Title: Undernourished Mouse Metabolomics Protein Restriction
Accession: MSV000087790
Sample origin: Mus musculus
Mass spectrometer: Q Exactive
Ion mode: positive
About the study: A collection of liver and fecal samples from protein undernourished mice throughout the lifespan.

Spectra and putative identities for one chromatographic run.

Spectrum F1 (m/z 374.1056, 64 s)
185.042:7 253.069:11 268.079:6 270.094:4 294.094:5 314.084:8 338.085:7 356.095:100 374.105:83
Likely formula C13H21NO10 ([M+Na]+, ion C13H21NNaO10+). Class: Organooxygen compounds.
Structure candidates for C13H21NO10 [M+Na]+, most likely first: 0.30 N-Acetyl-9-O-acetylneuraminic acid, CC(=O)NC1C(O)CC(O)(C(=O)O)OC1C(O)C(O)COC(C)=O | 0.11 CC(=O)NC1C(O)CC(O)(C(=O)O)OC1C(O)C(O)C(O)C(C)=O | 0.08 CC(=O)NC1C(O)CC(O)(C(=O)O)OC1C(O)C(CO)OC(C)=O | 0.07 CC(=O)NC1C(C(O)C(O)CO)OC(O)(C(=O)O)CC1(O)C(C)=O | 0.07 CC(=O)N(C(C)=O)C1C(O)CC(O)(C(=O)O)OC1C(O)C(O)CO | 0.37 something else
Peaks: 374.105 precursor | 356.095 C13H19NNaO9+ | 314.084 C11H17NNaO8+ | 294.094 C12H17NNaO6+ | 270.094 C10H17NNaO6+ | 268.079 C10H15NNaO6+ | 185.042 C6H10NaO5+

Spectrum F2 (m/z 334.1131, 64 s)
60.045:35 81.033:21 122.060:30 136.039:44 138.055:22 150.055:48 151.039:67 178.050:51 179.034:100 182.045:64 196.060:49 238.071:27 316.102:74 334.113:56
Composition C13H20NO9+; not identified further.
Structure candidates, most likely first: 0.15 5-N-Acetyl-9-O-acetyl-2-deoxy-2,3-didehydro-neuraminic acid, CC(=O)NC1C(O)C=C(C(=O)O)OC1C(O)C(O)COC(C)=O as [M+H]+ | 0.10 N-Acetyl-9-O-acetylneuraminic acid, CC(=O)NC1C(O)CC(O)(C(=O)O)OC1C(O)C(O)COC(C)=O as [M+H-H2O]+ | 0.05 CC(=O)NC1C(O)CC2(OC(C)=O)OC1C(C(O)CO)OC2=O as [M+H]+ | 0.03 CC(=O)NC1C(O)CC2(O)OC1C(C(O)COC(C)=O)OC2=O as [M+H]+ | 0.67 something else
Peaks: 334.113 precursor | 316.102 C13H18NO8+ | 238.071 C11H12NO5+ | 196.060 C9H10NO4+ | 182.045 C8H8NO4+ | 179.034 C9H7O4+ | 178.050 C9H8NO3+ | 151.039 C8H7O3+ | 150.055 C8H8NO2+ | 138.055 C7H8NO2+ | 136.039 C7H6NO2+ | 122.060 C7H8NO+ | 81.033 C5H5O+ | 60.045 C2H6NO+

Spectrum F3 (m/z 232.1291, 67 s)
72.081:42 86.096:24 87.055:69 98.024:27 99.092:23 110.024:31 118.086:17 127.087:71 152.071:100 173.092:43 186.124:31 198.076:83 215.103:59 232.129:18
Likely formula C9H17N3O4 ([M+H]+, ion C9H18N3O4+). Class: Carboxylic acids and derivatives.
Structure candidates for C9H17N3O4 [M+H]+, most likely first: 0.32 Asn-Val, CC(C)C(NC(=O)C(N)CC(N)=O)C(=O)O | 0.68 something else
Peaks: 232.129 precursor | 215.103 C9H15N2O4+ | 186.124 C8H16N3O2+ | 173.092 C7H13N2O3+ | 152.071 C8H10NO2+ | 127.087 C6H11N2O+ | 118.086 C5H12NO2+ | 110.024 C5H4NO2+ | 99.092 C5H11N2+ | 98.024 C4H4NO2+ | 87.055 C3H7N2O+ | 86.096 C5H12N+ | 72.081 C4H10N+

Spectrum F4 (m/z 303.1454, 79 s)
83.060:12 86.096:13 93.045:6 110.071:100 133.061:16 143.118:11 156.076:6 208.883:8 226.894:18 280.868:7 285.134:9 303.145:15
Likely formula C15H18N4O3 ([M+H]+, ion C15H19N4O3+). Class: Carboxylic acids and derivatives.
Structure candidates for C15H18N4O3 [M+H]+, most likely first: 0.45 Histidinyl-Phenylalanine, NC(Cc1cnc[nH]1)C(=O)NC(Cc1ccccc1)C(=O)O | 0.55 something else
Peaks: 303.145 precursor | 285.134 C15H17N4O2+ | 156.076 C6H10N3O2+ | 143.118 C7H15N2O+ | 133.061 C4H9N2O3+ | 110.071 C5H8N3+ | 93.045 C5H5N2+ | 86.096 C5H12N+ | 83.060 C4H7N2+

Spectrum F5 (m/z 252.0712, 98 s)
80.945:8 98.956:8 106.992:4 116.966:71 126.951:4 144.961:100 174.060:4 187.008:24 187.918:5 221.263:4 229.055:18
No confident match or formula.

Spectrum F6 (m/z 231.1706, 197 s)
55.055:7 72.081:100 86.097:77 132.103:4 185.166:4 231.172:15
Likely formula C11H22N2O3 ([M+H]+, ion C11H23N2O3+). Class: Carboxylic acids and derivatives.
Peaks: 231.172 precursor | 185.166 C10H21N2O+ | 132.103 C6H14NO2+ | 86.097 C5H12N+ | 72.081 C4H10N+ | 55.055 C4H7+

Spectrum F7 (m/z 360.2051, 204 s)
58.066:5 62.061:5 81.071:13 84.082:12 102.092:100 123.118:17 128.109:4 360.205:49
Likely formula C17H29NO7 ([M+H]+, ion C17H30NO7+).
Structure candidates for C17H29NO7 [M+H]+, most likely first: 0.13 CC1(C)CC(OC(=O)CC(CC(=O)O)C(=O)O)CC(C)(C)N1CCO (in silico) | 0.87 something else
Peaks: 360.205 precursor | 128.109 C7H14NO+ | 123.118 C9H15+ | 102.092 C5H12NO+ | 84.082 C5H10N+ | 81.071 C6H9+ | 62.061 C2H8NO+ | 58.066 C3H8N+

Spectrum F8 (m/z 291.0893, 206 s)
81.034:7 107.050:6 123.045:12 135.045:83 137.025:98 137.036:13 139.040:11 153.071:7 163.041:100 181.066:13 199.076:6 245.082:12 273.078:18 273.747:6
Likely formula C15H14O6 ([M+H]+, ion C15H15O6+).
Peaks: 273.078 C15H13O5+ | 245.082 C14H13O4+ | 199.076 C13H11O2+ | 181.066 C13H9O+ | 163.041 C9H7O3+ | 153.071 C12H9+ | 139.040 C7H7O3+ | 137.025 C7H5O3+ | 135.045 C8H7O2+ | 123.045 C7H7O2+ | 107.050 C7H7O+ | 81.034 C5H5O+

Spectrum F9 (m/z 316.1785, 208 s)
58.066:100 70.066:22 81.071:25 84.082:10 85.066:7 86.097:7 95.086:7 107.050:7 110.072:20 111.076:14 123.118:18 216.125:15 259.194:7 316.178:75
Composition C15H26NO6+; not identified further.
Peaks: 316.178 precursor | 216.125 C10H18NO4+ | 123.118 C9H15+ | 107.050 C7H7O+ | 95.086 C7H11+ | 86.097 C5H12N+ | 85.066 C5H9O+ | 84.082 C5H10N+ | 81.071 C6H9+ | 70.066 C4H8N+ | 58.066 C3H8N+

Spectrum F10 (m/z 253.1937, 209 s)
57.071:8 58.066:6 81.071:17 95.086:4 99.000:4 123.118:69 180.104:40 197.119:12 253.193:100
Likely formula C14H24N2O2 ([M+H]+, ion C14H25N2O2+).
Structure candidates for C14H24N2O2 [M+H]+, most likely first: 0.34 CC1CC(=O)N(C2CC(C)(C)NC(C)(C)C2)C1=O | 0.15 1-(2,2,6,6-tetramethylpiperidin-4-yl)piperidine-2,6-dione, CC1(C)CC(N2C(=O)CCCC2=O)CC(C)(C)N1 | 0.51 something else
Peaks: 253.193 precursor | 180.104 C10H14NO2+ | 123.118 C9H15+ | 95.086 C7H11+ | 81.071 C6H9+ | 58.066 C3H8N+ | 57.071 C4H9+

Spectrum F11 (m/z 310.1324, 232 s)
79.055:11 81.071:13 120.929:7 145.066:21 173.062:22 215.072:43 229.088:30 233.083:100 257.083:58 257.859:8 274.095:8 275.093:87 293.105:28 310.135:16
Likely formula C15H16O6 ([M+NH4]+, ion C15H20NO6+).
Peaks: 293.105 C15H17O6+ | 275.093 C15H15O5+ | 257.083 C15H13O4+ | 233.083 C13H13O4+ | 229.088 C14H13O3+ | 215.072 C13H11O3+ | 173.062 C11H9O2+ | 145.066 C10H9O+ | 81.071 C6H9+ | 79.055 C6H7+

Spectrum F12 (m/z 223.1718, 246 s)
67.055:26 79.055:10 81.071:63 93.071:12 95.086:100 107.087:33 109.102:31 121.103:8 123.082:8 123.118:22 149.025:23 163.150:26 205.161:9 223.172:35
Composition C14H23O2+; not identified further.
Peaks: 223.172 precursor | 205.161 C14H21O+ | 163.150 C12H19+ | 123.118 C9H15+ | 123.082 C8H11O+ | 121.103 C9H13+ | 109.102 C8H13+ | 107.087 C8H11+ | 95.086 C7H11+ | 93.071 C7H9+ | 81.071 C6H9+ | 79.055 C6H7+ | 67.055 C5H7+

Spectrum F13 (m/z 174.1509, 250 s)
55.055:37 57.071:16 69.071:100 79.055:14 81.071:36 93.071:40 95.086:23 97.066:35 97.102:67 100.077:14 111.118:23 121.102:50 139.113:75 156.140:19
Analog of Allyl hexanoate (C=CCOC(=O)CCCCC); mass difference +17.0265, +H3N. Ion formula C9H20NO2+. Most simply ammonia added, most simply the ammonium adduct of the same compound, position undetermined. The formula is firmer than the structure.
Peaks: 156.140 C9H18NO+ | 139.113 C9H15O+ | 121.102 C9H13+ | 111.118 C8H15+ | 100.077 C5H10NO+ | 97.102 C7H13+ | 97.066 C6H9O+ | 95.086 C7H11+ | 93.071 C7H9+ | 81.071 C6H9+ | 79.055 C6H7+ | 69.071 C5H9+ | 57.071 C4H9+ | 55.055 C4H7+

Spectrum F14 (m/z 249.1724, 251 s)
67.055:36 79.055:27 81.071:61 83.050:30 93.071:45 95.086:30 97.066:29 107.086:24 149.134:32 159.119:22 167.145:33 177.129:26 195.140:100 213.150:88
Likely formula C12H24O5 ([M+H]+, ion C12H25O5+).
Structure candidates for C12H24O5 [M+H]+, most likely first: 0.09 O=C(O)CCCCCCCCC(O)C(O)CO (in silico) | 0.03 O=C(O)CCCCCCCC(O)C(O)CCO (in silico) | 0.88 something else
Peaks: 213.150 C12H21O3+ | 195.140 C12H19O2+ | 177.129 C12H17O+ | 167.145 C11H19O+ | 159.119 C12H15+ | 149.134 C11H17+ | 107.086 C8H11+ | 97.066 C6H9O+ | 95.086 C7H11+ | 93.071 C7H9+ | 83.050 C5H7O+ | 81.071 C6H9+ | 79.055 C6H7+ | 67.055 C5H7+

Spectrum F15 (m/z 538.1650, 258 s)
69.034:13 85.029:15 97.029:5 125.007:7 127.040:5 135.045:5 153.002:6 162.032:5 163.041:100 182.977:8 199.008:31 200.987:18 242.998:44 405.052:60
Likely formula C21H28O13S ([M+NH4]+, ion C21H32NO13S+). Class: Cinnamic acids and derivatives.
Peaks: 405.052 C15H17O11S+ | 163.041 C9H7O3+ | 135.045 C8H7O2+ | 127.040 C6H7O3+ | 97.029 C5H5O2+ | 85.029 C4H5O2+ | 69.034 C4H5O+

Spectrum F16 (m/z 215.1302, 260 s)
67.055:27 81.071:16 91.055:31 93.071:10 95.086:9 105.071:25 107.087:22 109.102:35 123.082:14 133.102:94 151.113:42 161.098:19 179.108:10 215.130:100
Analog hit: FA 12:2;O2 | [M+H]+ | delta -14.0157 | -CH2. Likely C11H18O4, observed as [M+H]+. Likely change: one CH2 fewer (demethylated form or lower homolog). The formula is firmer than the structure.
Peaks: 215.130 precursor | 179.108 C11H15O2+ | 161.098 C11H13O+ | 151.113 C10H15O+ | 133.102 C10H13+ | 123.082 C8H11O+ | 109.102 C8H13+ | 107.087 C8H11+ | 105.071 C8H9+ | 95.086 C7H11+ | 93.071 C7H9+ | 91.055 C7H7+ | 81.071 C6H9+ | 67.055 C5H7+

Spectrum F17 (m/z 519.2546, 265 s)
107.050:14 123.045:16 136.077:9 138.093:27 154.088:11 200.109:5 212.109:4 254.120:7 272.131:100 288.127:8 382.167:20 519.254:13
Unknown.

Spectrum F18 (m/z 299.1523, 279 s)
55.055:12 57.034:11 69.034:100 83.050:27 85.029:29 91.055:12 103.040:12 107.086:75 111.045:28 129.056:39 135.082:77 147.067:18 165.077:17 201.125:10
Likely formula C15H22O6 ([M+H]+, ion C15H23O6+).
Structure candidates for C15H22O6 [M+H]+, most likely first: 0.11 Cc1ccc(C2OC(CO)C(O)C(C(O)CO)O2)cc1C | 0.89 something else
Peaks: 165.077 C6H13O5+ | 147.067 C6H11O4+ | 135.082 C9H11O+ | 129.056 C6H9O3+ | 111.045 C6H7O2+ | 107.086 C8H11+ | 103.040 C4H7O3+ | 91.055 C7H7+ | 85.029 C4H5O2+ | 83.050 C5H7O+ | 69.034 C4H5O+ | 57.034 C3H5O+ | 55.055 C4H7+

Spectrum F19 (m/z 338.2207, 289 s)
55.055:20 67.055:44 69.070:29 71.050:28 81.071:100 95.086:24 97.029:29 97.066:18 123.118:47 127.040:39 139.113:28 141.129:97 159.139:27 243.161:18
Likely formula C15H28O7 ([M+NH4]+, ion C15H32NO7+).
Peaks: 243.161 C13H23O4+ | 159.139 C9H19O2+ | 141.129 C9H17O+ | 139.113 C9H15O+ | 127.040 C6H7O3+ | 123.118 C9H15+ | 97.066 C6H9O+ | 97.029 C5H5O2+ | 95.086 C7H11+ | 81.071 C6H9+ | 71.050 C4H7O+ | 69.070 C5H9+ | 67.055 C5H7+ | 55.055 C4H7+

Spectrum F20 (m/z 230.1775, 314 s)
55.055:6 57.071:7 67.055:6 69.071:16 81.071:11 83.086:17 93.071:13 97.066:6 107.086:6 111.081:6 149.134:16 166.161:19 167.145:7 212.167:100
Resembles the [M+H]+ spectrum of Dodecanedioic acid (O=C(O)CCCCCCCCCCC(=O)O, m/z 231.1591); the precursor differs by +HN -O. So [M+H]+ of C12H23NO3. The formula is firmer than the structure.
Peaks: 212.167 C12H22NO2+ | 167.145 C11H19O+ | 166.161 C11H20N+ | 149.134 C11H17+ | 111.081 C7H11O+ | 107.086 C8H11+ | 97.066 C6H9O+ | 93.071 C7H9+ | 83.086 C6H11+ | 81.071 C6H9+ | 69.071 C5H9+ | 67.055 C5H7+ | 57.071 C4H9+ | 55.055 C4H7+

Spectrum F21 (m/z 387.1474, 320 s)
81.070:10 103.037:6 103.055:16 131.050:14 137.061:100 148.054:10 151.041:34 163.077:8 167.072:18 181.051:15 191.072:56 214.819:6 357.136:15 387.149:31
Composition C21H23O7+; not identified further.
Peaks: 387.149 precursor | 357.136 C20H21O6+ | 191.072 C11H11O3+ | 181.051 C9H9O4+ | 167.072 C9H11O3+ | 151.041 C8H7O3+ | 137.061 C8H9O2+ | 131.050 C9H7O+ | 103.055 C8H7+ | 81.070 C6H9+

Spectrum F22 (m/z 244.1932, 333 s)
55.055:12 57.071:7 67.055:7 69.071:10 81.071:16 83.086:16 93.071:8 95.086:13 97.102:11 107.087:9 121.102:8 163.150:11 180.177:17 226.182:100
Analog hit: Brassylic acid | O=C(O)CCCCCCCCCCCC(=O)O | [M+H]+ | delta -0.9840 | +HN -O. Formula C13H25NO3, [M+H]+. The scaffold is a hypothesis.
Peaks: 226.182 C13H24NO2+ | 180.177 C12H22N+ | 163.150 C12H19+ | 121.102 C9H13+ | 107.087 C8H11+ | 97.102 C7H13+ | 95.086 C7H11+ | 93.071 C7H9+ | 83.086 C6H11+ | 81.071 C6H9+ | 69.071 C5H9+ | 67.055 C5H7+ | 57.071 C4H9+ | 55.055 C4H7+

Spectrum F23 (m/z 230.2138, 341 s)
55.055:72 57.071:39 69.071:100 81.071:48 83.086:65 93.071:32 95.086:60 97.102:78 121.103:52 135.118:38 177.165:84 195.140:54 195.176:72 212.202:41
Composition C13H28NO2+; not identified further. Class: Fatty Acyls.
Peaks: 212.202 C13H26NO+ | 195.176 C13H23O+ | 177.165 C13H21+ | 135.118 C10H15+ | 121.103 C9H13+ | 97.102 C7H13+ | 95.086 C7H11+ | 93.071 C7H9+ | 83.086 C6H11+ | 81.071 C6H9+ | 69.071 C5H9+ | 57.071 C4H9+ | 55.055 C4H7+

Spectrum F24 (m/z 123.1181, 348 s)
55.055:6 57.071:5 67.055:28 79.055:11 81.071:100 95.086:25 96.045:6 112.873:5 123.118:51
Composition C9H15+; not identified further.
Peaks: 123.118 precursor | 95.086 C7H11+ | 81.071 C6H9+ | 79.055 C6H7+ | 67.055 C5H7+ | 57.071 C4H9+ | 55.055 C4H7+

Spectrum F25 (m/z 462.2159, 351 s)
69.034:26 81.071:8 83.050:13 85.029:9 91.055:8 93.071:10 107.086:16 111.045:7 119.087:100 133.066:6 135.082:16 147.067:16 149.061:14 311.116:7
Likely formula C24H28O8 ([M+NH4]+, ion C24H32NO8+).
Peaks: 149.061 C9H9O2+ | 147.067 C6H11O4+ | 135.082 C9H11O+ | 133.066 C9H9O+ | 119.087 C9H11+ | 111.045 C6H7O2+ | 107.086 C8H11+ | 93.071 C7H9+ | 91.055 C7H7+ | 85.029 C4H5O2+ | 83.050 C5H7O+ | 81.071 C6H9+ | 69.034 C4H5O+

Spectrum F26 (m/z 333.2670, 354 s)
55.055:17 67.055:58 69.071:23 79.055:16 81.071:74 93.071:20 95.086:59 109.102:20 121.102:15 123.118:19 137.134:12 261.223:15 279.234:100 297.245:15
Formula only (level 4): ion C21H35NO2+; adduct uncertain.
Peaks: 279.234 C18H31O2+ | 261.223 C18H29O+ | 137.134 C10H17+ | 123.118 C9H15+ | 121.102 C9H13+ | 109.102 C8H13+ | 95.086 C7H11+ | 93.071 C7H9+ | 81.071 C6H9+ | 79.055 C6H7+ | 69.071 C5H9+ | 67.055 C5H7+ | 55.055 C4H7+

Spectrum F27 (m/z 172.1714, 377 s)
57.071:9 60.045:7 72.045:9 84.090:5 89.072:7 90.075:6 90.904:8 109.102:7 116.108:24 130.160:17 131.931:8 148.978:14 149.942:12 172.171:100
Likely formula C10H21NO ([M+H]+, ion C10H22NO+). Class: Carboxylic acids and derivatives.
Structure candidates for C10H21NO [M+H]+, most likely first: 0.50 N,N-Dibutylacetamide, CCCCN(CCCC)C(C)=O | 0.50 something else
Peaks: 172.171 precursor | 130.160 C8H20N+ | 116.108 C6H14NO+ | 109.102 C8H13+ | 72.045 C3H6NO+ | 60.045 C2H6NO+ | 57.071 C4H9+

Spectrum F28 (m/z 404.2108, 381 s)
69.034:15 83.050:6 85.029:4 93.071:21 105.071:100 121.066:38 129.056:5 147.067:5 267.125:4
C23H27N5O3, seen as [M+H-H2O]+. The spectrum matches Prazobind, COc1cc2nc(N3CCN(C(=O)C4=CC5C=CC4CC5)CC3)nc(N)c2cc1OC (MSI level 2).
Peaks: 147.067 C7H7N4+ | 121.066 C8H9O+ | 105.071 C8H9+ from *C1=CC2C=CC1CC2 | 93.071 C7H9+ | 69.034 C4H5O+

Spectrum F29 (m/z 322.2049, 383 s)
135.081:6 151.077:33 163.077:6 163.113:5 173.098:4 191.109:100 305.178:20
Composition C18H28NO4+; not identified further.
Peaks: 305.178 C18H25O4+ | 191.109 C12H15O2+ | 173.098 C12H13O+ | 163.113 C11H15O+ | 163.077 C10H11O2+ | 151.077 C9H11O2+ | 135.081 C9H11O+

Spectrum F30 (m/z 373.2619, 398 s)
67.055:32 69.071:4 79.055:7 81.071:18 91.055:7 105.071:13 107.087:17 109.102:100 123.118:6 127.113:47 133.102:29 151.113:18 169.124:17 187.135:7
Composition C20H37O6+; not identified further.
Structure candidates, most likely first: 0.09 verbalactone, CCCCCC1CC(O)CC(=O)OC(CCCCC)CC(O)CC(=O)O1 as [M+H]+ | 0.04 4-Hydroxy-10-methyl-2-oxecanone, CC1CCCCCC(O)CC(=O)O1 as [2M+H]+ | 0.04 4-hydroxy-6-(3-methylbutyl)oxan-2-one, CC(C)CCC1CC(O)CC(=O)O1 as [2M+H]+ | 0.03 4-hydroxy-6-pentyloxan-2-one, CCCCCC1CC(O)CC(=O)O1 as [2M+H]+ | 0.80 something else
Peaks: 187.135 C10H19O3+ | 169.124 C10H17O2+ | 151.113 C10H15O+ | 133.102 C10H13+ | 127.113 C8H15O+ | 123.118 C9H15+ | 109.102 C8H13+ | 107.087 C8H11+ | 105.071 C8H9+ | 91.055 C7H7+ | 81.071 C6H9+ | 79.055 C6H7+ | 69.071 C5H9+ | 67.055 C5H7+

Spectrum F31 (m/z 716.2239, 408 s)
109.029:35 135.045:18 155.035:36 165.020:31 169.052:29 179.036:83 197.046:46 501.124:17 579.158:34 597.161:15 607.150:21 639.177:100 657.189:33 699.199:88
Composition C34H38NO16+; not identified further.
Peaks: 699.199 C34H35O16+ | 657.189 C32H33O15+ | 639.177 C32H31O14+ | 607.150 C31H27O13+ | 597.161 C30H29O13+ | 501.124 C21H25O14+ | 197.046 C9H9O5+ | 179.036 C9H7O4+ | 165.020 C8H5O4+ | 155.035 C7H7O4+ | 135.045 C8H7O2+ | 109.029 C6H5O2+

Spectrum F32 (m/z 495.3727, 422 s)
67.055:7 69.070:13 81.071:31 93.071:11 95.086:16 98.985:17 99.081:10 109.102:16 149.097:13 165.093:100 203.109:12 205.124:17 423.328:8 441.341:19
Likely formula C29H50O6 ([M+H]+, ion C29H51O6+). Class: Prenol lipids.
Peaks: 441.341 C29H45O3+ | 423.328 C29H43O2+ | 205.124 C13H17O2+ | 203.109 C13H15O2+ | 165.093 C10H13O2+ | 149.097 C10H13O+ | 109.102 C8H13+ | 99.081 C6H11O+ | 95.086 C7H11+ | 93.071 C7H9+ | 81.071 C6H9+ | 69.070 C5H9+ | 67.055 C5H7+

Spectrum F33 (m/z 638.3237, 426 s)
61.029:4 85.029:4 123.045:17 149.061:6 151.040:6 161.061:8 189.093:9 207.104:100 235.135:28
Likely formula C32H44O12 ([M+NH4]+, ion C32H48NO12+).
Peaks: 235.135 C14H19O3+ | 207.104 C12H15O3+ | 189.093 C12H13O2+ | 161.061 C10H9O2+ | 151.040 C8H7O3+ | 149.061 C9H9O2+ | 123.045 C7H7O2+ | 85.029 C4H5O2+ | 61.029 C2H5O2+
